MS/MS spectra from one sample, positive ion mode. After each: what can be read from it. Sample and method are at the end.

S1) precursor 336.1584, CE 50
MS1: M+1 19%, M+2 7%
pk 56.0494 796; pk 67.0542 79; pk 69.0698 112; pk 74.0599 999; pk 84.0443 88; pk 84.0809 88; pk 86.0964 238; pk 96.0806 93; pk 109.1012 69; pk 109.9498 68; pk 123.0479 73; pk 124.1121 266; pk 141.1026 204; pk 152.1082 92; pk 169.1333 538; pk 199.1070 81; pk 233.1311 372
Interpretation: Ion C13H26N3O5S+, likely [M+H]+ of C13H25N3O5S; structure open. RT 7.9 min.
Peak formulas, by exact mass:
56.0494 C3H6N+
67.0542 C5H7+
69.0698 C5H9+
74.0599 C3H8NO+
84.0443 C4H6NO+
84.0809 C5H10N+
86.0964 C5H12N+
96.0806 C6H10N+
109.1012 C8H13+
123.0479 C4H11O2S+
124.1121 C8H14N+
141.1026 C7H13N2O+
169.1333 C9H17N2O+
199.1070 C9H15N2O3+
233.1311 C10H21N2O2S+

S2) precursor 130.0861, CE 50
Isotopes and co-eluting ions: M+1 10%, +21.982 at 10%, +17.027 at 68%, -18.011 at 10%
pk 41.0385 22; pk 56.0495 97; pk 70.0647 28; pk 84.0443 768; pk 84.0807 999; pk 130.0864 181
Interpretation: Ion formula C6H12NO2+; adduct and structure open. RT 7.9 min.
Peak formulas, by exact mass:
56.0495 C3H6N+ (C3H6O2 lost)
84.0443 C4H6NO+ (C2H6O lost)
84.0807 C5H10N+ (CH2O2 lost)
130.0864 C6H12NO2+ precursor

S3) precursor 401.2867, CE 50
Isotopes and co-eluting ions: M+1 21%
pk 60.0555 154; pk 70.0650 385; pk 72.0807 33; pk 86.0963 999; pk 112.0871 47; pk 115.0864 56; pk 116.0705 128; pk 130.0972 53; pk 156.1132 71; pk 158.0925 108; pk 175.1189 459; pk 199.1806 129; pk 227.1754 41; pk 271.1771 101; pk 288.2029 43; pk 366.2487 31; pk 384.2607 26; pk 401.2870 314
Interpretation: isoleucylleucylarginine, CCC(C)C(N)C(=O)NC(CC(C)C)C(=O)NC(CCCN=C(N)N)C(=O)O or a close isomer (C18H36N6O4, [M+H]+). Likely class: Polypeptides. RT 7.9 min.
Peak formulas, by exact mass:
70.0650 C4H8N+
86.0963 C5H12N+
112.0871 C5H10N3+
115.0864 C5H11N2O+
116.0705 C5H10NO2+
130.0972 C5H12N3O+
156.1132 C7H14N3O+
158.0925 C6H12N3O2+
175.1189 C6H15N4O2+
199.1806 C11H23N2O+
227.1754 C12H23N2O2+
271.1771 C12H23N4O3+
288.2029 C12H26N5O3+
401.2870 C18H37N6O4+ precursor
Possible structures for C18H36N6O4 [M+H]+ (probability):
leucylleucylarginine, CC(C)CC(N)C(=O)NC(CC(C)C)C(=O)NC(CCCN=C(N)N)C(=O)O 30%
isoleucylleucylarginine, CCC(C)C(N)C(=O)NC(CC(C)C)C(=O)NC(CCCN=C(N)N)C(=O)O 4%
leucylisoleucylarginine, CCC(C)C(NC(=O)C(N)CC(C)C)C(=O)NC(CCCN=C(N)N)C(=O)O 3%
not listed 63%

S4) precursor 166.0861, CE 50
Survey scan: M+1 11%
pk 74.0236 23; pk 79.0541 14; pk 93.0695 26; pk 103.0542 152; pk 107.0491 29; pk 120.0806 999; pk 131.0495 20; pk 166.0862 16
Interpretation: [M+H]+ of Phenylalanine (C9H11NO2); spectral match. NC(Cc1ccccc1)C(=O)O. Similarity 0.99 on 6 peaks. RT 7.9 min.
Peak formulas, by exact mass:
79.0541 C6H7+ (C3H5NO2 lost)
93.0695 C7H9+ (C2H3NO2 lost)
103.0542 C8H7+ (CH5NO2 lost)
107.0491 C7H7O+ (C2H5NO lost)
120.0806 C8H10N+ (CH2O2 lost)
131.0495 C9H7O+ (H2O + NH3 lost)
166.0862 C9H12NO2+ precursor

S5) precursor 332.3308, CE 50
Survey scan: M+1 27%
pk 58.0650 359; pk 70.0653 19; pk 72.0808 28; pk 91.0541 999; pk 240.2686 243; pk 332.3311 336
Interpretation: Ion formula C23H42N+; adduct and structure open. RT 7.9 min.
Peak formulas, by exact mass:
58.0650 C3H8N+
91.0541 C7H7+
240.2686 C16H34N+ (C7H8 lost)
332.3311 C23H42N+ precursor

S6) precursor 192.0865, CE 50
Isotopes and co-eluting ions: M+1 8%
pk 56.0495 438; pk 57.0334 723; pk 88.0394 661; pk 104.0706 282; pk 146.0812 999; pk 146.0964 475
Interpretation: Ion C7H14NO5+, likely [M+H]+ of C7H13NO5; structure open. Likely class: Carboxylic acids and derivatives. RT 7.9 min.
Peak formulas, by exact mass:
56.0495 C3H6N+
57.0334 C3H5O+
88.0394 C3H6NO2+
104.0706 C4H10NO2+ (C3H4O3 lost)
146.0812 C6H12NO3+ (CH2O2 lost)
Possible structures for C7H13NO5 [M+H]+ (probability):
CC(NC(C(=O)O)C(C)O)C(=O)O 15%
CC(CO)NC(CC(=O)O)C(=O)O 8%
not listed 77%

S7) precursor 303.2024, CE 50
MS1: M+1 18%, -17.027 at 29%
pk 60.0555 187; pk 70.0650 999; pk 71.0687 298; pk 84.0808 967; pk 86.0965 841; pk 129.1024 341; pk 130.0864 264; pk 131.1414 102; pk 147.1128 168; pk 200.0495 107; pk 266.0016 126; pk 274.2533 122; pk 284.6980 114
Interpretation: Ion C13H27N4O4+, likely [M+H]+ of C13H26N4O4; structure open. RT 7.9 min.
Peak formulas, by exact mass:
70.0650 C4H8N+
84.0808 C5H10N+
86.0965 C5H12N+
129.1024 C6H13N2O+
130.0864 C6H12NO2+
147.1128 C6H15N2O2+
Possible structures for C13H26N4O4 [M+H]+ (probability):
CCC(C)C(NC(N)=O)C(=O)NC(CCCCN)C(=O)O (in silico) 17%
not listed 83%

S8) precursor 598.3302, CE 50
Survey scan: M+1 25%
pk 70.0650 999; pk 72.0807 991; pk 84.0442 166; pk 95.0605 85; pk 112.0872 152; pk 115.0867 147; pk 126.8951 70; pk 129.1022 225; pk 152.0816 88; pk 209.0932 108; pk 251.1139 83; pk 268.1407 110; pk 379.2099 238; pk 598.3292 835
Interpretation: Ion C25H44N9O8+, likely [M+H]+ of C25H43N9O8; structure open. RT 7.9 min.
Peak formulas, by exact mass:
70.0650 C4H8N+
72.0807 C4H10N+
84.0442 C4H6NO+
95.0605 C5H7N2+
112.0872 C5H10N3+
115.0867 C5H11N2O+
129.1022 C6H13N2O+
152.0816 C7H10N3O+
251.1139 C11H15N4O3+
268.1407 C11H18N5O3+
379.2099 C19H29N3O5+•
598.3292 C25H44N9O8+ precursor
Possible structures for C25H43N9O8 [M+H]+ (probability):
CC(C)C(NC(=O)CNC(=O)C(CCCNC(=N)N)NC(=O)C1CCC(=O)N1)C(=O)NC(C(=O)NCC(=O)O)C(C)C (in silico) 22%
not listed 78%

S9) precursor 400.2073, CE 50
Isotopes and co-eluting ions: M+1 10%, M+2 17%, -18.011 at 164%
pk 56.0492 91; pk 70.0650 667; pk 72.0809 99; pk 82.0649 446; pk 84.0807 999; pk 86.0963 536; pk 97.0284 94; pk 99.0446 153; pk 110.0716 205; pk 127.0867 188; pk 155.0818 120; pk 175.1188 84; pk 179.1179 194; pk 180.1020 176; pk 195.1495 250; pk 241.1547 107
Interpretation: Ion formula C18H30N3O7+; adduct and structure open. Another ion of the same compound would help confirm this. RT 7.9 min.
Peak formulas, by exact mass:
56.0492 C3H6N+
70.0650 C4H8N+
72.0809 C4H10N+
82.0649 C5H8N+
84.0807 C5H10N+
86.0963 C5H12N+
97.0284 C5H5O2+
99.0446 C5H7O2+
110.0716 C5H8N3+
127.0867 C6H11N2O+
155.0818 C7H11N2O2+
179.1179 C10H15N2O+
180.1020 C10H14NO2+
195.1495 C11H19N2O+
241.1547 C12H21N2O3+

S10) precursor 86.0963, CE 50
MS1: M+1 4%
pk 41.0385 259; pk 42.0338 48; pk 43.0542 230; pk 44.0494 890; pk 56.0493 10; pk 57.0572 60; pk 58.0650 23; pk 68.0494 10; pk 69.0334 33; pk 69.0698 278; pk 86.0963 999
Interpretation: Ion formula C5H12N+; adduct and structure open. RT 7.9 min.
Peak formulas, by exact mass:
41.0385 C3H5+ (C2H7N lost)
42.0338 C2H4N+ (C3H8 lost)
43.0542 C3H7+ (C2H5N lost)
44.0494 C2H6N+ (C3H6 lost)
69.0698 C5H9+ (NH3 lost)
86.0963 C5H12N+ precursor

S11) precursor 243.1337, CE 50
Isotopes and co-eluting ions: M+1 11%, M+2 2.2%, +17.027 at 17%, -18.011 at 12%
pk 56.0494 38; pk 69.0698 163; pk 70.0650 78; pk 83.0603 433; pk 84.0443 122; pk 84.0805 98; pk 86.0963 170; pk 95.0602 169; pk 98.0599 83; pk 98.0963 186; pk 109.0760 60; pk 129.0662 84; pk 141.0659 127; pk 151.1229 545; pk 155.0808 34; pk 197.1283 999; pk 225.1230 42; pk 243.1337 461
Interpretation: Ion formula C11H19N2O4+; adduct and structure open. Likely class: Carboxylic acids and derivatives. Possibly formed in the source. RT 7.9 min.
Peak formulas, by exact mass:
69.0698 C5H9+
70.0650 C4H8N+
83.0603 C4H7N2+
84.0443 C4H6NO+
84.0805 C5H10N+
86.0963 C5H12N+
95.0602 C5H7N2+
98.0599 C5H8NO+
98.0963 C6H12N+
109.0760 C6H9N2+
129.0662 C5H9N2O2+
141.0659 C6H9N2O2+
151.1229 C9H15N2+ (C2H4O4 lost)
197.1283 C10H17N2O2+ (CH2O2 lost)
225.1230 C11H17N2O3+ (H2O lost)
243.1337 C11H19N2O4+ precursor

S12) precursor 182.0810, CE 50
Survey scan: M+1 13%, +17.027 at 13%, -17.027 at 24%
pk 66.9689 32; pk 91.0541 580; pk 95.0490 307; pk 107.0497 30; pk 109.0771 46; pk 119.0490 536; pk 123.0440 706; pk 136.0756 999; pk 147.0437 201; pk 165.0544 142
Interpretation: Tyrosine, C9H11NO3, [M+H]+, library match (level 2). SMILES NC(Cc1ccc(O)cc1)C(=O)O. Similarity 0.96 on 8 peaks. RT 7.9 min.
Peak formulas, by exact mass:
91.0541 C7H7+ (C2H5NO3 lost)
95.0490 C6H7O+ (C3H5NO2 lost)
107.0497 C7H7O+ (C2H5NO2 lost)
119.0490 C8H7O+ (CH5NO2 lost)
123.0440 C7H7O2+ (C2H5NO lost)
136.0756 C8H10NO+ (CH2O2 lost)
147.0437 C9H7O2+ (H2O + NH3 lost)
165.0544 C9H9O3+ (NH3 lost)

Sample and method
Source: Escherichia coli
MS platform: Thermo Orbitrap Exploris 240
Dose: 4x MIC
Time: 0 h
Material: culture supernatant
Strain: clinical isolate
Data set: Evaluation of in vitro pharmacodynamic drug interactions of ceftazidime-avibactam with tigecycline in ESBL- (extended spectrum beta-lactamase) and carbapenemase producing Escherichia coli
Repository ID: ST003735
